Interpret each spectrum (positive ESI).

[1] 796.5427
89.060|9 C4H9O2+, 121.064|5 C8H9O+, 131.069|2 C6H11O3+,
133.086|6 C6H13O3+, 147.079|4 C10H11O+, 163.111|3 C11H15O+,
165.087|3, 177.116|3, 221.137|3 C10H21O5+,
233.189|12 C16H25O+, 234.197|6, 259.201|2,
277.214|7 C18H29O2+, 625.398|5, 626.401|3,
779.515|11 C40H75O14+ (NH3 lost), 780.519|6, 796.544|100 C40H78NO14+ precursor
The ion is C40H78NO14+. Observed at 13.7 min.

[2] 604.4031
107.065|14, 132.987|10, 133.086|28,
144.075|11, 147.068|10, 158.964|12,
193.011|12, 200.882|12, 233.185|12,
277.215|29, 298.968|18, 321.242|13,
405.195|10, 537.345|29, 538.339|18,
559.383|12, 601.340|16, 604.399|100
Unassigned. Observed at 14.4 min.

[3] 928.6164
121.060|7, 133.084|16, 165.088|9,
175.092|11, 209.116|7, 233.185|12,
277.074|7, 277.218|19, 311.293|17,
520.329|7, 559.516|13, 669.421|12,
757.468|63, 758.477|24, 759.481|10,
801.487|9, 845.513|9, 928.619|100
No annotation. Observed at 14.2 min.

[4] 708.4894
87.043|2 C4H7O2+, 89.059|8 C4H9O2+, 91.054|1 C7H7+,
121.065|2 C8H9O+, 133.085|8 C6H13O3+, 147.080|2 C10H11O+,
149.096|2 C10H13O+, 165.088|3, 177.112|4 C8H17O4+,
233.189|12 C16H25O+, 234.187|2, 259.199|2,
277.215|11 C18H29O2+, 278.219|3, 691.461|15 C36H67O12+ (NH3 lost),
692.466|7, 693.481|1, 708.489|100 C36H70NO12+ precursor
C36H70NO12+; most likely C36H66O12 as [M+NH4]+. No structure assigned. Observed at 12.0 min.
Ranked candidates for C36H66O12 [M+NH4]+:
- Octoxynol-11, CC(C)(C)CC(C)(C)c1ccc(OCCOCCOCCOCCOCCOCCOCCOCCOCCOCCOCCO)cc1 (0.51)
- CCCCCCCCc1ccc(OCCOCCOCCOCCOCCOCCOCCOCCOCCOCCOCCO)cc1 (0.11)
- other (0.38)

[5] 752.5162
89.059|11 C4H9O2+, 121.063|3 C8H9O+, 133.084|11 C6H13O3+,
147.078|4 C10H11O+, 149.100|2, 163.108|2,
165.092|3 C10H13O2+, 177.114|4, 233.189|14 C16H25O+,
234.189|3, 277.215|10 C18H29O2+, 278.219|3,
419.222|3 C20H35O9+, 709.376|3, 735.492|13 C38H71O13+ (NH3 lost),
736.500|5, 750.499|2, 752.516|100 C38H74NO13+ precursor
The ion is C38H74NO13+. Observed at 13.7 min.

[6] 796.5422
89.059|6 C4H9O2+, 121.064|5 C8H9O+, 133.084|10 C6H13O3+,
149.095|3 C10H13O+, 163.114|3, 177.114|4,
199.093|3, 221.132|2 C17H17+, 233.189|16 C16H25O+,
234.192|4, 277.213|13 C18H29O2+, 625.377|6 C30H57O13+ (C10H21NO lost),
626.392|3, 729.404|3, 779.515|16 C40H75O14+ (NH3 lost),
780.519|7, 794.535|2, 796.541|100
The ion is C40H78NO14+. Observed at 13.8 min.

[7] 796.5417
89.061|17, 121.063|4 C8H9O+, 131.070|3 C6H11O3+,
133.085|16 C6H13O3+, 149.095|3 C10H13O+, 150.068|3,
159.116|3 C12H15+, 177.111|3 C8H17O4+, 233.189|18 C16H25O+,
234.195|3, 277.220|11, 287.152|3,
309.192|4, 625.388|4, 669.396|3,
779.507|8 C40H75O14+ (NH3 lost), 780.520|3, 796.543|100 C40H78NO14+ precursor
The ion is C40H78NO14+. Observed at 12.1 min.

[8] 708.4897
87.044|2 C4H7O2+, 89.059|8 C4H9O2+, 121.064|4 C8H9O+,
133.085|12 C6H13O3+, 147.080|2 C10H11O+, 149.094|3,
165.088|3, 177.113|6, 209.117|3 C12H17O3+,
215.090|1 C10H15O5+, 233.189|16 C16H25O+, 234.193|2,
277.215|11 C18H29O2+, 278.221|3, 321.244|1,
691.463|14 C36H67O12+ (NH3 lost), 692.465|8, 708.489|100 C36H70NO12+ precursor
The ion is C36H70NO12+. Observed at 13.1 min.

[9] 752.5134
89.058|8 C4H9O2+, 121.064|4 C8H9O+, 133.084|11 C6H13O3+,
147.079|4 C10H11O+, 165.088|2, 177.113|5,
233.188|15 C16H25O+, 234.187|2, 259.204|1 C18H27O+,
277.215|9 C18H29O2+, 278.218|2, 321.245|2,
523.271|1 C24H43O12+, 581.359|2, 735.492|12 C38H71O13+ (NH3 lost),
736.484|6 C37H70NO13+ (CH4 lost), 750.502|1, 752.514|100 C38H74NO13+ precursor
The ion is C38H74NO13+. Observed at 14.3 min.

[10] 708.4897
87.044|3 C4H7O2+, 89.060|11 C4H9O2+, 121.064|4 C8H9O+,
131.069|2 C6H11O3+, 133.085|12 C6H13O3+, 134.089|2,
147.080|3 C10H11O+, 149.094|2 C10H13O+, 165.091|4 C10H13O2+,
175.095|2 C8H15O4+, 177.109|3, 233.189|21 C16H25O+,
234.190|2, 277.216|14 C18H29O2+, 321.240|2 C20H33O3+,
691.463|19 C36H67O12+ (NH3 lost), 692.461|8 C35H66NO12+ (CH4 lost), 708.491|100 C36H70NO12+ precursor
The ion is C36H70NO12+. Observed at 13.0 min.

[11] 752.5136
87.044|2 C4H7O2+, 89.060|4 C4H9O2+, 121.063|2,
133.085|6 C6H13O3+, 147.080|2 C10H11O+, 177.112|3 C8H17O4+,
211.128|1, 221.135|2, 233.190|8 C16H25O+,
234.192|2, 259.202|1 C18H27O+, 277.216|6 C18H29O2+,
278.216|2, 321.239|1 C20H33O3+, 735.489|13 C38H71O13+ (NH3 lost),
736.487|7 C37H70NO13+ (CH4 lost), 750.503|1, 752.514|100 C38H74NO13+ precursor
The ion is C38H74NO13+. Observed at 14.2 min.

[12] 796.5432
89.059|12 C4H9O2+, 121.066|6, 133.085|13 C6H13O3+,
149.094|5, 165.090|4 C10H13O2+, 177.110|6 C8H17O4+,
221.137|4 C10H21O5+, 233.189|17 C16H25O+, 271.149|3 C21H19+,
277.215|13 C18H29O2+, 463.244|3, 625.397|6,
626.395|3, 667.398|3, 779.513|14 C40H75O14+ (NH3 lost),
780.523|7, 781.511|3, 796.543|100 C40H78NO14+ precursor
The ion is C40H78NO14+. Observed at 12.6 min.

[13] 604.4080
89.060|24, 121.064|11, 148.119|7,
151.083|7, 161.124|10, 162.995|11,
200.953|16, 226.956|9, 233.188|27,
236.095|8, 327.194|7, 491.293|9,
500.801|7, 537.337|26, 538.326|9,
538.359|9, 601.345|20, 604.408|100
No confident match or formula. Observed at 14.5 min.

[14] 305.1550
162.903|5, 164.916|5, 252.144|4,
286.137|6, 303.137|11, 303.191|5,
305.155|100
Unknown. Observed at 12.5 min.

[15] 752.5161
89.060|17 C4H9O2+, 121.066|3, 131.071|2 C6H11O3+,
133.084|7 C6H13O3+, 147.079|2 C10H11O+, 150.066|2,
165.089|4 C10H13O2+, 177.116|3, 209.115|2 C12H17O3+,
233.188|20 C16H25O+, 234.193|3, 259.202|2 C18H27O+,
277.215|14 C18H29O2+, 278.222|2, 735.492|14 C38H71O13+ (NH3 lost),
736.488|7 C37H70NO13+ (CH4 lost), 737.489|3, 752.519|100 C38H74NO13+ precursor
The ion is C38H74NO13+. Observed at 12.6 min.

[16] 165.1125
107.060|46 C6H7N2+ (C2H6N2 lost), 108.063|3, 124.072|10,
125.075|6, 148.085|44 C8H10N3+ (NH3 lost), 165.112|100 C8H13N4+ precursor
C8H13N4+; most likely C8H12N4 as [M+H]+. No structure assigned. Observed at 14.6 min.
Ranked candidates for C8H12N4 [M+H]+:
- N'-(4-hydrazinylphenyl)ethanimidamide, CC(N)=Nc1ccc(NN)cc1 (0.37)
- N'-(3-hydrazinylphenyl)ethanimidamide, CC(N)=Nc1cccc(NN)c1 (0.06)
- 2-methyl-1,3-dihydrobenzimidazole-2,4-diamine, CC1(N)Nc2cccc(N)c2N1 (0.03)
- other (0.54)

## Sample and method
Species: Citrus sinensis
Mass spectrometer: maXis 4G
Study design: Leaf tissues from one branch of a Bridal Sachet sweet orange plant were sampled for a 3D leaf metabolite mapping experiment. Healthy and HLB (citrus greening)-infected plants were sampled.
Run details: extract: ethanol (100%); material: leaf
Project: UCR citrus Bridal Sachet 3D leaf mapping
Tags: citrus, orange, HLB, greening, leaf
